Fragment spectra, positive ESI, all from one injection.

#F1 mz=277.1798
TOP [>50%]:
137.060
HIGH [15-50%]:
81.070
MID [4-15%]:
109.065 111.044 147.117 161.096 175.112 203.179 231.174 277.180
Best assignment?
Ion formula C17H25O3+; adduct and structure open. RT 8.9 min.
Peak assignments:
  277.180 = precursor
  231.174 = C16H23O+ loss of CH2O2
  203.179 = C15H23+ loss of C2H2O3
  175.112 = C12H15O+ loss of C5H10O2
  161.096 = C11H13O+ loss of C6H12O2
  147.117 = C11H15+ loss of C6H10O3
  137.060 = C8H9O2+ loss of C9H16O
  111.044 = C6H7O2+ loss of C11H18O
  109.065 = C7H9O+ loss of C10H16O2
  81.070 = C6H9+ loss of C11H16O3

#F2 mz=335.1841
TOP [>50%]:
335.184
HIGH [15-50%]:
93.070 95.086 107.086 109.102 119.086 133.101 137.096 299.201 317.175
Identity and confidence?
No annotation. RT 8.9 min.

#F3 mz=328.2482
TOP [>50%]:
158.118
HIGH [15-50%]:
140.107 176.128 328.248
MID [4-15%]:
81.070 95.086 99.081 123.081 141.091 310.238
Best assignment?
C18H33NO4, [M+H]+: CC(C)CC1NC(=O)CCCCCCCC(C)OC(=O)CC1O or an isomer (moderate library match). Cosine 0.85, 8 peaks. RT 8.9 min.
Peak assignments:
  328.248 = precursor
  176.128 = C8H18NO3+ loss of C10H16O
  158.118 = C8H16NO2+ loss of C10H18O2
  140.107 = C8H14NO+ loss of C10H20O3
  123.081 = C8H11O+

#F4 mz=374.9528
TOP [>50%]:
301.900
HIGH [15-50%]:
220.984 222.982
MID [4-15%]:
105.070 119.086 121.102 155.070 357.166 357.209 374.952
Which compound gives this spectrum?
Unknown. RT 8.9 min.

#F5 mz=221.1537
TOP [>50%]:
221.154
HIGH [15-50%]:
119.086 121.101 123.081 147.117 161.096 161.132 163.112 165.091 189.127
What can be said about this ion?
Ion formula C14H21O2+; adduct and structure open. RT 9.0 min.
Peak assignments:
  221.154 = precursor
  189.127 = C13H17O+ loss of CH4O
  165.091 = C10H13O2+ loss of C4H8
  163.112 = C11H15O+ loss of C3H6O
  161.132 = C12H17+ loss of C2H4O2
  161.096 = C11H13O+ loss of C3H8O
  147.117 = C11H15+ loss of C3H6O2
  123.081 = C8H11O+ loss of C6H10O
  119.086 = C9H11+ loss of C5H10O2

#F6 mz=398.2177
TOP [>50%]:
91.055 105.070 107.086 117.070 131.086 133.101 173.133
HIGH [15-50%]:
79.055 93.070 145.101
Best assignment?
C20H32NO7+; most likely C20H28O7 as [M+NH4]+. No structure assigned. RT 9.0 min.
Peak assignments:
  173.133 = C13H17+
  131.086 = C10H11+
  117.070 = C9H9+
  107.086 = C8H11+
  105.070 = C8H9+
  93.070 = C7H9+
  91.055 = C7H7+
  79.055 = C6H7+

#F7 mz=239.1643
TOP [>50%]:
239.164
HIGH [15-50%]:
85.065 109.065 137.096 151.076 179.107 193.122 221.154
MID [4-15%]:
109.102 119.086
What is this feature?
C14H23O3+; most likely C14H22O3 as [M+H]+. No structure assigned. RT 9.0 min.
Peak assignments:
  239.164 = precursor
  221.154 = C14H21O2+ loss of H2O
  193.122 = C12H17O2+ loss of C2H6O
  179.107 = C11H15O2+ loss of C3H8O
  151.076 = C9H11O2+ loss of C5H12O
  137.096 = C9H13O+ loss of C5H10O2
  119.086 = C9H11+ loss of C5H12O3
  109.102 = C8H13+ loss of C6H10O3
  109.065 = C7H9O+ loss of C7H14O2
  85.065 = C5H9O+ loss of C9H14O2

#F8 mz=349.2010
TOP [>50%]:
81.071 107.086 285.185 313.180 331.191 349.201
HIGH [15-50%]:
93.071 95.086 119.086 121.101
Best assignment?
C20H29O5+; most likely C20H28O5 as [M+H]+. No structure assigned. RT 9.0 min.
Peak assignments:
  349.201 = precursor
  331.191 = C20H27O4+ loss of H2O
  313.180 = C20H25O3+ loss of 2 H2O
  285.185 = C19H25O2+ loss of CH2O2 + H2O
  119.086 = C9H11+
  107.086 = C8H11+
  95.086 = C7H11+
  93.071 = C7H9+
  81.071 = C6H9+

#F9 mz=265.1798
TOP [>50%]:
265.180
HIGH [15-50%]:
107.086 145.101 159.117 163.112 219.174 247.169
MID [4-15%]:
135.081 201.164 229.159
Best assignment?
Ion formula C16H25O3+; adduct and structure open. RT 9.0 min.
Peak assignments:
  265.180 = precursor
  247.169 = C16H23O2+ loss of H2O
  229.159 = C16H21O+ loss of 2 H2O
  219.174 = C15H23O+ loss of CH2O2
  201.164 = C15H21+ loss of CH2O2 + H2O
  163.112 = C11H15O+ loss of C5H10O2
  159.117 = C12H15+ loss of C4H10O3
  135.081 = C9H11O+ loss of C7H14O2
  107.086 = C8H11+ loss of C8H14O3

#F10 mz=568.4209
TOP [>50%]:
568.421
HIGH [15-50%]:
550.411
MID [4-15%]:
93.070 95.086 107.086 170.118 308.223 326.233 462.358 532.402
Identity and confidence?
Ion formula C32H58NO7+; adduct and structure open. RT 9.0 min.
Peak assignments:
  568.421 = precursor
  550.411 = C32H56NO6+ loss of H2O
  532.402 = C32H54NO5+ loss of 2 H2O
  462.358 = C28H48NO4+ loss of C4H10O3
  326.233 = C18H32NO4+
  308.223 = C18H30NO3+
  170.118 = C9H16NO2+
  107.086 = C8H11+
  95.086 = C7H11+
  93.070 = C7H9+

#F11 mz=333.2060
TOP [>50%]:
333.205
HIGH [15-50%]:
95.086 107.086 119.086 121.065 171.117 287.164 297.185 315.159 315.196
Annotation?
Ion formula C20H29O4+; adduct and structure open. RT 9.1 min.
Peak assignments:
  333.205 = precursor
  315.196 = C20H27O3+ loss of H2O
  297.185 = C20H25O2+ loss of 2 H2O
  287.164 = C18H23O3+ loss of C2H6O
  171.117 = C13H15+ loss of C7H14O4
  121.065 = C8H9O+
  119.086 = C9H11+
  107.086 = C8H11+
  95.086 = C7H11+

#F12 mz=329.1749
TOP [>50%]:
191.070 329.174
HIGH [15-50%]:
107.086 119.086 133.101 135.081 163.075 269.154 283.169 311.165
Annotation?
Ion formula C20H25O4+; adduct and structure open. RT 9.1 min.
Peak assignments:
  329.174 = precursor
  311.165 = C20H23O3+ loss of H2O
  283.169 = C19H23O2+ loss of CH2O2
  269.154 = C18H21O2+ loss of C2H4O2
  191.070 = C11H11O3+ loss of C9H14O
  163.075 = C10H11O2+ loss of C10H14O2
  135.081 = C9H11O+ loss of C11H14O3
  119.086 = C9H11+
  107.086 = C8H11+

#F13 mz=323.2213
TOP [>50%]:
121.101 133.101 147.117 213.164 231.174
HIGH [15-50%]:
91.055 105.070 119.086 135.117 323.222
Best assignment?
Ion formula C19H31O4+; adduct and structure open. RT 9.2 min.
Peak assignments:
  323.222 = precursor
  231.174 = C16H23O+ loss of C3H8O3
  213.164 = C16H21+ loss of C3H10O4
  147.117 = C11H15+ loss of C8H16O4
  135.117 = C10H15+ loss of C9H16O4
  119.086 = C9H11+
  105.070 = C8H9+
  91.055 = C7H7+

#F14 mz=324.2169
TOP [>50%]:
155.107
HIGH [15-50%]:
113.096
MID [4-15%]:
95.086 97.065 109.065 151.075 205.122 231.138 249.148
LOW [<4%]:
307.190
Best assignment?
Ion formula C18H30NO4+; adduct and structure open. RT 9.2 min.
Peak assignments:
  249.148 = C15H21O3+ loss of C3H9NO
  231.138 = C15H19O2+ loss of C3H11NO2
  205.122 = C13H17O2+ loss of C5H13NO2
  155.107 = C9H15O2+ loss of C9H15NO2
  151.075 = C9H11O2+ loss of C9H19NO2
  113.096 = C7H13O+
  109.065 = C7H9O+
  97.065 = C6H9O+
  95.086 = C7H11+

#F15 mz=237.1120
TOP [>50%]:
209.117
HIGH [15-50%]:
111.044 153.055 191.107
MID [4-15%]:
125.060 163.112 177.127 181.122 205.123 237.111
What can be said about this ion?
Ion formula C13H17O4+; adduct and structure open. RT 9.2 min.
Peak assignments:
  237.111 = precursor
  209.117 = C12H17O3+ loss of CO
  191.107 = C12H15O2+ loss of CH2O2
  181.122 = C11H17O2+ loss of C2O2
  163.112 = C11H15O+ loss of C2H2O3
  153.055 = C8H9O3+ loss of C5H8O
  125.060 = C7H9O2+ loss of C6H8O2
  111.044 = C6H7O2+ loss of C7H10O2

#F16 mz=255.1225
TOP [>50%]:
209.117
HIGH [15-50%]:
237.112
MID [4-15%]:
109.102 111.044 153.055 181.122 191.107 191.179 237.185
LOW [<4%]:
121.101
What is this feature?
C13H19O5+; most likely C13H18O5 as [M+H]+. No structure assigned. RT 9.2 min.
Peak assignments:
  237.112 = C13H17O4+ loss of H2O
  209.117 = C12H17O3+ loss of CH2O2
  191.107 = C12H15O2+ loss of CH2O2 + H2O
  181.122 = C11H17O2+ loss of C2H2O3
  153.055 = C8H9O3+ loss of C5H10O2
  111.044 = C6H7O2+ loss of C7H12O3
  109.102 = C8H13+ loss of C5H6O5

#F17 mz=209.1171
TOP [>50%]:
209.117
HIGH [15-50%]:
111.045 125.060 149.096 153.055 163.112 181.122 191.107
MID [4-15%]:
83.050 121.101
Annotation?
Ion formula C12H17O3+; adduct and structure open. RT 9.2 min.
Peak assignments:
  209.117 = precursor
  191.107 = C12H15O2+ loss of H2O
  181.122 = C11H17O2+ loss of CO
  163.112 = C11H15O+ loss of CH2O2
  153.055 = C8H9O3+ loss of C4H8
  149.096 = C10H13O+ loss of C2H4O2
  125.060 = C7H9O2+ loss of C5H8O
  111.045 = C6H7O2+ loss of C6H10O
  83.050 = C5H7O+ loss of C7H10O2

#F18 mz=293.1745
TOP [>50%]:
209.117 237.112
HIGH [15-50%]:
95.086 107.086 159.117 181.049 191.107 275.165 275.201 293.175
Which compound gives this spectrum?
Ion formula C17H25O4+; adduct and structure open. RT 9.2 min.
Peak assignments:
  293.175 = precursor
  275.165 = C17H23O3+ loss of H2O
  237.112 = C13H17O4+ loss of C4H8
  209.117 = C12H17O3+ loss of C5H8O
  191.107 = C12H15O2+ loss of C5H10O2
  181.049 = C9H9O4+ loss of C8H16
  159.117 = C12H15+ loss of C5H10O4
  107.086 = C8H11+ loss of C9H14O4
  95.086 = C7H11+ loss of C10H14O4

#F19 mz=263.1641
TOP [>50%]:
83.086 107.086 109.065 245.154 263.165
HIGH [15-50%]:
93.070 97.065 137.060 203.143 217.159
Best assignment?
Ion formula C16H23O3+; adduct and structure open. RT 9.3 min.
Peak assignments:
  263.165 = precursor
  245.154 = C16H21O2+ loss of H2O
  217.159 = C15H21O+ loss of CH2O2
  203.143 = C14H19O+ loss of C2H4O2
  137.060 = C8H9O2+ loss of C8H14O
  109.065 = C7H9O+ loss of C9H14O2
  107.086 = C8H11+ loss of C8H12O3
  97.065 = C6H9O+ loss of C10H14O2
  93.070 = C7H9+ loss of C9H14O3
  83.086 = C6H11+ loss of C10H12O3

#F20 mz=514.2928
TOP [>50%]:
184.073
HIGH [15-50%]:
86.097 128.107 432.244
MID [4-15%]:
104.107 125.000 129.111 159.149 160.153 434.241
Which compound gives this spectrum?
Level 3: LPC 18:5 | C26H44NO7P | [M+H]+. RT 9.3 min.
Peak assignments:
  432.244 = C25H37O4P+•
  184.073 = C5H15NO4P+
  128.107 = C7H14NO+
  125.000 = C2H6O4P+
  104.107 = C5H14NO+
  86.097 = C5H12N+

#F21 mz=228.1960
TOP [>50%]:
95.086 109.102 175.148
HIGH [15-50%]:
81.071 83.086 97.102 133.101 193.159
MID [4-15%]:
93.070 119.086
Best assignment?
Ion formula C13H26NO2+; adduct and structure open. Class: Fatty Acyls. RT 9.4 min.
Peak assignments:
  193.159 = C13H21O+ loss of H2O + NH3
  175.148 = C13H19+ loss of 2 H2O + NH3
  119.086 = C9H11+ loss of C4H15NO2
  109.102 = C8H13+ loss of C5H13NO2
  97.102 = C7H13+ loss of C6H13NO2
  95.086 = C7H11+ loss of C6H15NO2
  93.070 = C7H9+ loss of C6H17NO2
  83.086 = C6H11+ loss of C7H15NO2
  81.071 = C6H9+ loss of C7H17NO2

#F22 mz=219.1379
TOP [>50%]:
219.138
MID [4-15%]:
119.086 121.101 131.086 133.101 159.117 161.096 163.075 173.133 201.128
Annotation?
Ion formula C14H19O2+; adduct and structure open. RT 9.4 min.
Peak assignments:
  219.138 = precursor
  201.128 = C14H17O+ loss of H2O
  173.133 = C13H17+ loss of CH2O2
  163.075 = C10H11O2+ loss of C4H8
  161.096 = C11H13O+ loss of C3H6O
  159.117 = C12H15+ loss of C2H4O2
  131.086 = C10H11+ loss of C4H8O2
  119.086 = C9H11+ loss of C5H8O2

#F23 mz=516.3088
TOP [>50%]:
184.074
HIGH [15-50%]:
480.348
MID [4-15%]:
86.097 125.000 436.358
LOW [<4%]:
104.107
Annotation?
Lipid: LPC 18:4 (C26H46NO7P, [M+H]+). Double-bond position and branching are not determined. RT 9.5 min.
Peak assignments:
  184.074 = C5H15NO4P+
  125.000 = C2H6O4P+
  86.097 = C5H12N+

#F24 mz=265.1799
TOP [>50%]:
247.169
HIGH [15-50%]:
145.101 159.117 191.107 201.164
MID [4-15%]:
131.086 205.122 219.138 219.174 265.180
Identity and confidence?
C16H25O3+; most likely C16H24O3 as [M+H]+. No structure assigned. RT 9.5 min.
Peak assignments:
  265.180 = precursor
  247.169 = C16H23O2+ loss of H2O
  219.138 = C14H19O2+ loss of C2H6O
  205.122 = C13H17O2+ loss of C3H8O
  201.164 = C15H21+ loss of CH2O2 + H2O
  191.107 = C12H15O2+ loss of C4H10O
  159.117 = C12H15+ loss of C4H10O3
  131.086 = C10H11+ loss of C6H14O3

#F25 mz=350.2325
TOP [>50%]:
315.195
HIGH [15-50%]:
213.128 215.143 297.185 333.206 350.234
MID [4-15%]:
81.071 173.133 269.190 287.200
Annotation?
C20H32NO4+; most likely C20H28O4 as [M+NH4]+. No structure assigned. RT 9.5 min.
Peak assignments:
  350.234 = precursor
  315.195 = C20H27O3+ loss of H2O + NH3
  297.185 = C20H25O2+ loss of 2 H2O + NH3
  269.190 = C19H25O+ loss of CH7NO3
  215.143 = C15H19O+ loss of C5H13NO3
  173.133 = C13H17+ loss of C7H15NO4
  81.071 = C6H9+

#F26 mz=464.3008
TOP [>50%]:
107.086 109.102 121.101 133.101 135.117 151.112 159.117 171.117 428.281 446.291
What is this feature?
Ion formula C26H42NO6+; adduct and structure open. RT 9.5 min.
Peak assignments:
  446.291 = C26H40NO5+ loss of H2O
  428.281 = C26H38NO4+ loss of 2 H2O
  171.117 = C13H15+
  159.117 = C12H15+
  151.112 = C10H15O+
  135.117 = C10H15+
  109.102 = C8H13+
  107.086 = C8H11+

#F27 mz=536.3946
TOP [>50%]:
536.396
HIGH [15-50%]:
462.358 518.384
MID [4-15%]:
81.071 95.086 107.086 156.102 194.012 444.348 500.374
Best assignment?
Ion formula C31H54NO6+; adduct and structure open. RT 9.5 min.
Peak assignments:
  536.396 = precursor
  518.384 = C31H52NO5+ loss of H2O
  500.374 = C31H50NO4+ loss of 2 H2O
  462.358 = C28H48NO4+ loss of C3H6O2
  444.348 = C28H46NO3+ loss of C3H8O3
  156.102 = C8H14NO2+
  107.086 = C8H11+
  95.086 = C7H11+
  81.071 = C6H9+

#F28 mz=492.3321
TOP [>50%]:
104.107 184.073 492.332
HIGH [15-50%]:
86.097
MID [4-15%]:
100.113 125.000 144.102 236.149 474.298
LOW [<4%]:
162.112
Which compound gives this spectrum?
Level 3: LDGTS 18:5 | C28H45NO6 | [M+H]+. RT 9.5 min.
Peak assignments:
  492.332 = precursor
  236.149 = C10H22NO5+
  144.102 = C7H14NO2+
  100.113 = C6H14N+

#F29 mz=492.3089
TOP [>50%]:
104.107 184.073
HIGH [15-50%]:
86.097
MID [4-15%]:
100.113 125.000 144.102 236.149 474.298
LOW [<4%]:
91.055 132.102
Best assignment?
Level 3: LPC 16:2 | C24H46NO7P | [M+H]+. RT 9.5 min.
Peak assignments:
  184.073 = C5H15NO4P+
  144.102 = C7H14NO2+
  125.000 = C2H6O4P+
  104.107 = C5H14NO+
  100.113 = C6H14N+
  86.097 = C5H12N+

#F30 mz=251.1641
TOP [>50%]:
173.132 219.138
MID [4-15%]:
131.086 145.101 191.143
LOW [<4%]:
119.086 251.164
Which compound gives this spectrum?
C15H23O3+; most likely C15H22O3 as [M+H]+. No structure assigned. RT 9.6 min.
Peak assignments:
  251.164 = precursor
  219.138 = C14H19O2+ loss of CH4O
  191.143 = C13H19O+ loss of C2H4O2
  173.132 = C13H17+ loss of C2H6O3
  131.086 = C10H11+ loss of C5H12O3
Candidates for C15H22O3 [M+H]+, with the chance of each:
  C=C1C2CCC(C)(C)C1CCC(=O)C2C(=O)OC 0.06
  3-(2-adamantyl)-2-(methoxymethyl)prop-2-enoic acid, COCC(=CC1C2CC3CC(C2)CC1C3)C(=O)O 0.04
  not listed 0.90

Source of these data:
Source given for the study: environmental samples
Instrument: Q Exactive
Preparation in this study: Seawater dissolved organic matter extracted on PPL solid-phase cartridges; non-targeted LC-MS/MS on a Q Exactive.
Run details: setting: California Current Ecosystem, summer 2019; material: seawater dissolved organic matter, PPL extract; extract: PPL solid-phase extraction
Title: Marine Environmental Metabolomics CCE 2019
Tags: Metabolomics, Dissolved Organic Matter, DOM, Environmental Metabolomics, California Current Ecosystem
